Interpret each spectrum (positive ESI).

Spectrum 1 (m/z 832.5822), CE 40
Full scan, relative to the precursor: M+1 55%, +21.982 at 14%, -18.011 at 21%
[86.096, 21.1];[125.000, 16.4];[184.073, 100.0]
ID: [M+H]+ of PC 40:7, C48H82NO8P (rule-based lipid annotation). Eluted at 11.3 min.
Peaks:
86.096: C5H12N+

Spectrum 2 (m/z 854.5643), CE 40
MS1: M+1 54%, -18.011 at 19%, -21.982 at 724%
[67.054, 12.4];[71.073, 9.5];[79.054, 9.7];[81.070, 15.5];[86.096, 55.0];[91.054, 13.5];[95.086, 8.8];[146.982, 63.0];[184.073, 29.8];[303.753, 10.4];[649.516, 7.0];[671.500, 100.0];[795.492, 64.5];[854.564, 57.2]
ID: C48H82NNaO8P+; most likely C48H82NO8P as [M+Na]+. No structure assigned. Likely class: Glycerophospholipids. Eluted at 11.3 min.
Peaks:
67.054: C5H7+
79.054: C6H7+
81.070: C6H9+
86.096: C5H12N+
91.054: C7H7+
95.086: C7H11+
146.982: C2H5NaO4P+
795.492: C45H73NaO8P+ loss of C3H9N
854.564: precursor

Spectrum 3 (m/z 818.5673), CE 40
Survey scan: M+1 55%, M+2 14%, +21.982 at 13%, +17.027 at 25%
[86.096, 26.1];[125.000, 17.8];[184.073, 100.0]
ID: Ion formula C47H81NO8P+; adduct and structure open. Likely class: Glycerophospholipids. Eluted at 11.3 min.
Peaks:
86.096: C5H12N+

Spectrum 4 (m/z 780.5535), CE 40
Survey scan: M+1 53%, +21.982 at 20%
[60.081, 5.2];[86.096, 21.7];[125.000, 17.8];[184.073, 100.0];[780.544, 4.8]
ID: Fragments are those of a phosphatidylcholine. Mass fits PC 36:5, C44H78NO8P, as [M+H]+. Sum composition; the individual chains are not resolved. Eluted at 11.3 min.
Peaks:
60.081: C3H10N+
86.096: C5H12N+

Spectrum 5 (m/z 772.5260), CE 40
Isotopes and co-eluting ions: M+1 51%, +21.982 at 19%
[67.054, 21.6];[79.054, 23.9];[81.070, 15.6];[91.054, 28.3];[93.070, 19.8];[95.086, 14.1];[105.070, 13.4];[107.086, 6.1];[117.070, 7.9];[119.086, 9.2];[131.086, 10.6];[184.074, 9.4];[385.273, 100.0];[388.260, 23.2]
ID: Level 3: C45H74NO7P | [M+H]+ | PE O-40:9 or isomer. Compound class: ether phosphatidylethanolamine. Eluted at 11.3 min.
Peaks:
79.054: C6H7+
81.070: C6H9+
91.054: C7H7+
93.070: C7H9+
95.086: C7H11+
105.070: C8H9+
107.086: C8H11+
117.070: C9H9+
119.086: C9H11+
131.086: C10H11+
388.260: C20H39NO4P+

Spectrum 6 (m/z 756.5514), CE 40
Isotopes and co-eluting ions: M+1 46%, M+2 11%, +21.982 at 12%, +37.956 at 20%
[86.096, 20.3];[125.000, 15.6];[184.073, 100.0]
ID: Fragments are those of a phosphatidylcholine. Mass fits PC 34:3, C42H78NO8P, as [M+H]+. Eluted at 11.4 min.
Peaks:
86.096: C5H12N+

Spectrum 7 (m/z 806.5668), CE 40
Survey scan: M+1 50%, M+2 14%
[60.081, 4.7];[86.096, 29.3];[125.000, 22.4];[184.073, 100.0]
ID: PC 38:6, C46H80NO8P, [M+H]+; phosphatidylcholine by its class-specific fragments. Eluted at 11.4 min.
Peaks:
60.081: C3H10N+
86.096: C5H12N+

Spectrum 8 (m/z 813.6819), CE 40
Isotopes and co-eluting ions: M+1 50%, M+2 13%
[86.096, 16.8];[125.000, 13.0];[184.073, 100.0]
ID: Lipid: SM 42:2;O2 (C47H93N2O6P, [M+H]+). Eluted at 11.4 min.
Peaks:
86.096: C5H12N+

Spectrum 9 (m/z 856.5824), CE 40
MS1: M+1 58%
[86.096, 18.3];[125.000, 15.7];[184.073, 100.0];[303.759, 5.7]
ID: [M+H]+ of PC 42:9, C50H82NO8P (rule-based lipid annotation). Sum composition; the individual chains are not resolved. Eluted at 11.4 min.
Peaks:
86.096: C5H12N+

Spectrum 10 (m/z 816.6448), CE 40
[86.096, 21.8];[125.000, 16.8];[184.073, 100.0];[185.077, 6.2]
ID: [M+H]+ of PC 38:1, C46H90NO8P. Eluted at 11.4 min.
Peaks:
86.096: C5H12N+

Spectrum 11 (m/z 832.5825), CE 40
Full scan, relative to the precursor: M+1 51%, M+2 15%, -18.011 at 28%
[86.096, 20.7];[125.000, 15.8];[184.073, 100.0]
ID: Fragments are those of a phosphatidylcholine. Mass fits PC 40:7, C48H82NO8P, as [M+H]+. Eluted at 11.4 min.
Peaks:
86.096: C5H12N+

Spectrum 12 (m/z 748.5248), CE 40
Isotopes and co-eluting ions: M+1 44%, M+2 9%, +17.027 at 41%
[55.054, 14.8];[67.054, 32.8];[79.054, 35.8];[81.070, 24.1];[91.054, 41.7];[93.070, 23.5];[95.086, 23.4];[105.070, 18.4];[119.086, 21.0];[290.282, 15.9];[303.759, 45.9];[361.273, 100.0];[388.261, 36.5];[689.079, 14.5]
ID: Ion formula C43H75NO7P+; adduct and structure open. Likely class: Glycerophospholipids. Eluted at 11.4 min.
Peaks:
55.054: C4H7+
67.054: C5H7+
79.054: C6H7+
81.070: C6H9+
91.054: C7H7+
93.070: C7H9+
95.086: C7H11+
105.070: C8H9+
119.086: C9H11+
361.273: C23H37O3+
388.261: C20H39NO4P+

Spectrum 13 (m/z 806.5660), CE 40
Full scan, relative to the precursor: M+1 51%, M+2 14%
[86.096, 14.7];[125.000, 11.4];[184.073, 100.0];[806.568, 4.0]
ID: [M+H]+ of PC 38:6, C46H80NO8P (rule-based lipid annotation). Eluted at 11.4 min.
Peaks:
86.096: C5H12N+
806.568: precursor

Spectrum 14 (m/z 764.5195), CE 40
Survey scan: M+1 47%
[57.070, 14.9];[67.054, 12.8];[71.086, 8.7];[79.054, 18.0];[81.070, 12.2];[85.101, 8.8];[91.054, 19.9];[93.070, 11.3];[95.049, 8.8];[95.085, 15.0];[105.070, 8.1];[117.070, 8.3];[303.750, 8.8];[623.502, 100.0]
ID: [M+H]+ of PE 38:6, C43H74NO8P (rule-based lipid annotation). Eluted at 11.4 min.
Peaks:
57.070: C4H9+
67.054: C5H7+
71.086: C5H11+
79.054: C6H7+
81.070: C6H9+
85.101: C6H13+
91.054: C7H7+
93.070: C7H9+
95.049: C6H7O+
95.085: C7H11+
105.070: C8H9+
117.070: C9H9+

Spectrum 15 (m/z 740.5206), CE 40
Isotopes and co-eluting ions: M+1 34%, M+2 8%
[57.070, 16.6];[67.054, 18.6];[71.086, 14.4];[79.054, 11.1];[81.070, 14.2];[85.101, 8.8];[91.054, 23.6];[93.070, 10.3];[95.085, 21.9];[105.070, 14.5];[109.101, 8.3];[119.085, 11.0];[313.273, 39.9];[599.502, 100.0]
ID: phosphatidylethanolamine; PE 36:4; C41H74NO8P; [M+H]+. Eluted at 11.5 min.
Peaks:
57.070: C4H9+
67.054: C5H7+
71.086: C5H11+
79.054: C6H7+
81.070: C6H9+
85.101: C6H13+
91.054: C7H7+
93.070: C7H9+
95.085: C7H11+
105.070: C8H9+
109.101: C8H13+
119.085: C9H11+
313.273: C19H37O3+
599.502: C39H67O4+

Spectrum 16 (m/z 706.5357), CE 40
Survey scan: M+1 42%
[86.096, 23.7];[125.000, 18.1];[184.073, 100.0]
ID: Fragments are those of a phosphatidylcholine. Mass fits PC 30:0, C38H76NO8P, as [M+H]+. Eluted at 11.5 min.
Peaks:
86.096: C5H12N+

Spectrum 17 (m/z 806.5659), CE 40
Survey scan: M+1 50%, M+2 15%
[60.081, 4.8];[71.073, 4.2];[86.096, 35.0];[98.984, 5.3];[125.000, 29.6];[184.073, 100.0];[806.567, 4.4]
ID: Level 3: PC 38:6 | C46H80NO8P | [M+H]+. Only the total of carbons and double bonds is known. Eluted at 11.5 min.
Peaks:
60.081: C3H10N+
86.096: C5H12N+
98.984: H4O4P+
806.567: precursor

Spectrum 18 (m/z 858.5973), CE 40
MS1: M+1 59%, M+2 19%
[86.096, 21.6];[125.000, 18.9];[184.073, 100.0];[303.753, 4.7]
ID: Level 3: PC 42:8 | C50H84NO8P | [M+H]+. Eluted at 11.5 min.
Peaks:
86.096: C5H12N+

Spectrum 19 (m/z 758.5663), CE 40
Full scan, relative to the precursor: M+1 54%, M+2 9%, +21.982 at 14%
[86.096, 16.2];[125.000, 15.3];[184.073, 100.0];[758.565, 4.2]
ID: Lipid: PC 34:2 (C42H80NO8P, [M+H]+). Eluted at 11.5 min.
Peaks:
86.096: C5H12N+
758.565: precursor

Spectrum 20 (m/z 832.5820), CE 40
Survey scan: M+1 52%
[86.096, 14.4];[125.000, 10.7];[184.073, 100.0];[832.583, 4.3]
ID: phosphatidylcholine; PC 40:7; C48H82NO8P; [M+H]+. Eluted at 11.6 min.
Peaks:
86.096: C5H12N+
832.583: precursor

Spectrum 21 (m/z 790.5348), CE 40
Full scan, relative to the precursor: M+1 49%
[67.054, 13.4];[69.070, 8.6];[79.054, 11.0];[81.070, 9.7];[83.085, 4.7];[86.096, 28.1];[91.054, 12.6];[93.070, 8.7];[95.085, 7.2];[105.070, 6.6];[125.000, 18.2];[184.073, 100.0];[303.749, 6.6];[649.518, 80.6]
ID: Ion formula C45H77NO8P+; adduct and structure open. Likely class: Glycerophospholipids. Eluted at 11.6 min.
Peaks:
67.054: C5H7+
69.070: C5H9+
79.054: C6H7+
81.070: C6H9+
83.085: C6H11+
86.096: C5H12N+
91.054: C7H7+
93.070: C7H9+
95.085: C7H11+
105.070: C8H9+

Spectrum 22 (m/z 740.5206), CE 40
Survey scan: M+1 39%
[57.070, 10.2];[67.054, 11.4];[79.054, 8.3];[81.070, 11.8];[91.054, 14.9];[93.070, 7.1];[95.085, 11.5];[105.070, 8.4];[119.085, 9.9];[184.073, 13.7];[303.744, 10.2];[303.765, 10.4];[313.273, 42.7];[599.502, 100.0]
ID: Ion formula C41H75NO8P+; adduct and structure open. Likely class: Glycerophospholipids. Eluted at 11.6 min.
Peaks:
57.070: C4H9+
67.054: C5H7+
79.054: C6H7+
81.070: C6H9+
91.054: C7H7+
93.070: C7H9+
95.085: C7H11+
105.070: C8H9+
119.085: C9H11+
313.273: C19H37O3+
599.502: C39H67O4+

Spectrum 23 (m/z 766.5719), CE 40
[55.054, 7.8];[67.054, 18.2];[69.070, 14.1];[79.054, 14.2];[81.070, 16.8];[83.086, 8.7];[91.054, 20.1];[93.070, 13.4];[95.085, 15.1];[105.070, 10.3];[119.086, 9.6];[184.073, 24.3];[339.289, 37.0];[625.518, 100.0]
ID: Ion formula C44H81NO7P+; adduct and structure open. Likely class: Glycerophospholipids. Eluted at 11.6 min.
Peaks:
55.054: C4H7+
67.054: C5H7+
69.070: C5H9+
79.054: C6H7+
81.070: C6H9+
83.086: C6H11+
91.054: C7H7+
93.070: C7H9+
95.085: C7H11+
105.070: C8H9+
119.086: C9H11+
339.289: C21H39O3+

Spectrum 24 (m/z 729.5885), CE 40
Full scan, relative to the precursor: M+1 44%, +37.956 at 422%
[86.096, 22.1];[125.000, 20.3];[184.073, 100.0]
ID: Fragments are those of a sphingomyelin. Mass fits SM 36:2;O2, C41H81N2O6P, as [M+H]+. Eluted at 11.6 min.
Peaks:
86.096: C5H12N+

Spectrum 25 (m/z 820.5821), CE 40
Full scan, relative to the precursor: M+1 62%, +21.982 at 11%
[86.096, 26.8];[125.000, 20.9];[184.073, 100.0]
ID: Ion formula C47H83NO8P+; adduct and structure open. Likely class: Glycerophospholipids. Eluted at 11.6 min.
Peaks:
86.096: C5H12N+

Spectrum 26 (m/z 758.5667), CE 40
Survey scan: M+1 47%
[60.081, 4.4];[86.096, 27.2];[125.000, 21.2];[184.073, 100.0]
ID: Lipid: PC 34:2 (C42H80NO8P, [M+H]+). Sum composition; the individual chains are not resolved. Eluted at 11.6 min.
Peaks:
60.081: C3H10N+
86.096: C5H12N+

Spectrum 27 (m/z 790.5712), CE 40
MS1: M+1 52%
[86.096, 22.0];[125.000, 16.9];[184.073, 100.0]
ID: Lipid: PC O-38:7 (C46H80NO7P, [M+H]+). Sum composition; the individual chains are not resolved. Eluted at 11.6 min.
Peaks:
86.096: C5H12N+

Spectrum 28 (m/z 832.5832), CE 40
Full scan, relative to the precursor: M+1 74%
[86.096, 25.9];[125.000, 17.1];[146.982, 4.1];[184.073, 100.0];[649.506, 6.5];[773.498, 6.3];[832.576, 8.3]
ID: [M+H]+ of PC 40:7, C48H82NO8P. Eluted at 11.6 min.
Peaks:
86.096: C5H12N+
832.576: precursor

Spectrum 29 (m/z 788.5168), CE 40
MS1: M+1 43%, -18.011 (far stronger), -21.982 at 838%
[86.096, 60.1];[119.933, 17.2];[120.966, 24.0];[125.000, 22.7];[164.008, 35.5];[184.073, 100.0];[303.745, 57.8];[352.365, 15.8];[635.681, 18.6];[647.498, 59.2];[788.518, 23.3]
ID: Ion formula C43H76NNaO8P+; adduct and structure open. Likely class: Glycerophospholipids. This ion alone may not settle the call. Eluted at 11.6 min.
Peaks:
86.096: C5H12N+
164.008: C2H8NNaO4P+
788.518: precursor

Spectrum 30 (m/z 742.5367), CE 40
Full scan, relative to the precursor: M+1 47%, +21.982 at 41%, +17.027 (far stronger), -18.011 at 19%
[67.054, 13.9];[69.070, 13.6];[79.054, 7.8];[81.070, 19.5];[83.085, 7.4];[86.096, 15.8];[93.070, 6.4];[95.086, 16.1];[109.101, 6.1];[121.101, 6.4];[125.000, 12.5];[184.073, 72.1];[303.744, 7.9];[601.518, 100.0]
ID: Ion formula C41H77NO8P+; adduct and structure open. Likely class: Glycerophospholipids. Eluted at 11.6 min.
Peaks:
67.054: C5H7+
69.070: C5H9+
79.054: C6H7+
81.070: C6H9+
83.085: C6H11+
86.096: C5H12N+
93.070: C7H9+
95.086: C7H11+
109.101: C8H13+
121.101: C9H13+
601.518: C39H69O4+

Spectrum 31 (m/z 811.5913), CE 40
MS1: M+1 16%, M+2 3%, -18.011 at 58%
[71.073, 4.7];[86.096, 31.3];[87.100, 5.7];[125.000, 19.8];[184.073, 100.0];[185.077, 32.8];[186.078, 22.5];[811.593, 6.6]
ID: Unknown. Eluted at 11.7 min.

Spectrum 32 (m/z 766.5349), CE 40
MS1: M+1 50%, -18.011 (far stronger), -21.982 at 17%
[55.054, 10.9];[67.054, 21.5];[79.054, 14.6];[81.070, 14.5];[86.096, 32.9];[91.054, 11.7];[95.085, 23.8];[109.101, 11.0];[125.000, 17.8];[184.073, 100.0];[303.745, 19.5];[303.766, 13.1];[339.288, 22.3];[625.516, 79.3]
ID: Ion formula C43H77NO8P+; adduct and structure open. Likely class: Glycerophospholipids. Eluted at 11.7 min.
Peaks:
55.054: C4H7+
67.054: C5H7+
79.054: C6H7+
81.070: C6H9+
86.096: C5H12N+
91.054: C7H7+
95.085: C7H11+
109.101: C8H13+
339.288: C21H39O3+

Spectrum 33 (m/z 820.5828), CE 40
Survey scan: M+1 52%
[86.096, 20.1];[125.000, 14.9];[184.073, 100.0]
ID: Ion formula C47H83NO8P+; adduct and structure open. Likely class: Glycerophospholipids. Eluted at 11.7 min.
Peaks:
86.096: C5H12N+

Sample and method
Species: Homo sapiens
Mass spectrometer: Thermo Q Exactive HF-X Orbitrap
Sample: material: monocytes (cultured cells); method: reversed phase C18, positive mode; treatment: beta-glucan; chromatography: Reversed phase; ACQUITY UPLC BEH C18 (100 x 2.1mm,1.7um); sample source: Cultured cells
Dataset: Lactate activates trained immunity by fueling the tricarboxylic acid cycle and regulating histone lactylation
Accession: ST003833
